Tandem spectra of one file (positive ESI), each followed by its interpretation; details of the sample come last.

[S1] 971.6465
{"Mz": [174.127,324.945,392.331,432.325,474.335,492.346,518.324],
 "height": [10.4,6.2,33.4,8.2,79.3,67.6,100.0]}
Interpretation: Unknown. Retention time: 9.9 min.

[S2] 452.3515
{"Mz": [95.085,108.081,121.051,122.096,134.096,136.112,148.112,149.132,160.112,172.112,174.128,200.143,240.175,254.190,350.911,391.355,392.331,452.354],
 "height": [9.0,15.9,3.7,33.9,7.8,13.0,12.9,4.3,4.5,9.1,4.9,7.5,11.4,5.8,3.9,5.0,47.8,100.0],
 "annotation": ["C7H11+","C7H10N+","","C8H12N+","C9H12N+","C9H14N+","C10H14N+","C11H17+","C11H14N+","C12H14N+","C12H16N+","C14H18N+","C17H22N+","C18H24N+","","","C28H42N+ (loss of C2H4O2)","precursor"]}
Interpretation: Ion formula C30H46NO2+; adduct and structure open. (p = 0.94). Retention time: 10.4 min.

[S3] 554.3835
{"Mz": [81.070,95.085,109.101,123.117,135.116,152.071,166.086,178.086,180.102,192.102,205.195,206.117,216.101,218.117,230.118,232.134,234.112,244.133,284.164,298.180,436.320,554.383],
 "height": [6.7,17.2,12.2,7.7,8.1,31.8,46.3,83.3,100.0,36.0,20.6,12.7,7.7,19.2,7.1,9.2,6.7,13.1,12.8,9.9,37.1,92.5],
 "annotation": ["C6H9+","C7H11+","C8H13+","","","C8H10NO2+","C9H12NO2+","C10H12NO2+","C10H14NO2+","C11H14NO2+","C15H25+","C12H16NO2+","C13H14NO2+","C13H16NO2+","C14H16NO2+","","C13H16NO3+","C15H18NO2+","C18H22NO2+","C19H24NO2+","C29H42NO2+","precursor"]}
Interpretation: Ion formula C34H52NO5+; adduct and structure open. (p = 0.99). Retention time: 9.9 min.

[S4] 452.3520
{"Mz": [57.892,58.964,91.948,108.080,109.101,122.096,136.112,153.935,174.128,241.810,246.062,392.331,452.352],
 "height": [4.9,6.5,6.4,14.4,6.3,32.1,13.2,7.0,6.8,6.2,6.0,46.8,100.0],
 "annotation": ["","","","C7H10N+","C8H13+","C8H12N+","C9H14N+","","C12H16N+","","","C28H42N+ (loss of C2H4O2)","precursor"]}
Interpretation: Ion formula C30H46NO2+; adduct and structure open. (p = 0.94). Retention time: 10.8 min.

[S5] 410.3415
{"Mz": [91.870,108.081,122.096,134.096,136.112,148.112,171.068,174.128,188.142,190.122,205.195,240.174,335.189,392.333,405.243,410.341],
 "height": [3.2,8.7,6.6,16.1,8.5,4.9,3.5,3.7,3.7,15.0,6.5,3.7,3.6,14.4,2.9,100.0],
 "annotation": ["","C7H10N+","C8H12N+","C9H12N+","C9H14N+","C10H14N+","C11H9NO+•","C12H16N+","","C12H16NO+","C15H25+","C17H22N+","","","","precursor"]}
Interpretation: Ion formula C28H44NO+; adduct and structure open. (p = 0.98). Retention time: 10.2 min.
Ranked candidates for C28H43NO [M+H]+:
  CC(CCc1ccccn1)C1CCC2C3CCC4CC(O)CCC4(C)C3CCC12C 0.17
  CC1CCC23C(C)CCC4(CC12)CN1CC12CCC(CCCO)C2CC#CCC43C (in silico) 0.03
  something else 0.80

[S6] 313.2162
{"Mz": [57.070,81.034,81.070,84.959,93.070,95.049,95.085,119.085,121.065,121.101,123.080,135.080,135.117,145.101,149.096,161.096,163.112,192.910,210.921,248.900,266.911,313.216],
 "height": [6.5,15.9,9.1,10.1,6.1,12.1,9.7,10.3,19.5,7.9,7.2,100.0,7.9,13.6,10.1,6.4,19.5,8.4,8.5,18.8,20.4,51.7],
 "annotation": ["C4H9+","C5H5O+","C6H9+","","C7H9+","C6H7O+","C7H11+","C9H11+","C8H9O+","","C8H11O+","C9H11O+","","C11H13+","C10H13O+","C11H13O+","C11H15O+","","","","","precursor"]}
Interpretation: Ion formula C21H29O2+; adduct and structure open. (p = 0.93). Retention time: 12.1 min.
Ranked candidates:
  Furospongin 1, CC(=CCCc1ccoc1)CC(O)CC(C)CCCc1ccoc1 as [M+H-H2O]+ 0.11
  CC(=CCC=C(C)CCCc1ccoc1)CCCc1ccoc1 as [M+H]+ (in silico) 0.07
  something else 0.82

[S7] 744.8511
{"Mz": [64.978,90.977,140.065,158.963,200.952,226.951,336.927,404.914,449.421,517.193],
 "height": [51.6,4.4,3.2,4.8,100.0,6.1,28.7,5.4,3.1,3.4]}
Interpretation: Unassigned. Retention time: 11.9 min.

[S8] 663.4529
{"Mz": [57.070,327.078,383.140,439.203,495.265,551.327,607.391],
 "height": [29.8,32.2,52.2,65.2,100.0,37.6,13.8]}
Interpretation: No annotation. Retention time: 10.6 min.

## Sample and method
Source given for the study: environmental samples
Acquired on: Q Exactive
Preparation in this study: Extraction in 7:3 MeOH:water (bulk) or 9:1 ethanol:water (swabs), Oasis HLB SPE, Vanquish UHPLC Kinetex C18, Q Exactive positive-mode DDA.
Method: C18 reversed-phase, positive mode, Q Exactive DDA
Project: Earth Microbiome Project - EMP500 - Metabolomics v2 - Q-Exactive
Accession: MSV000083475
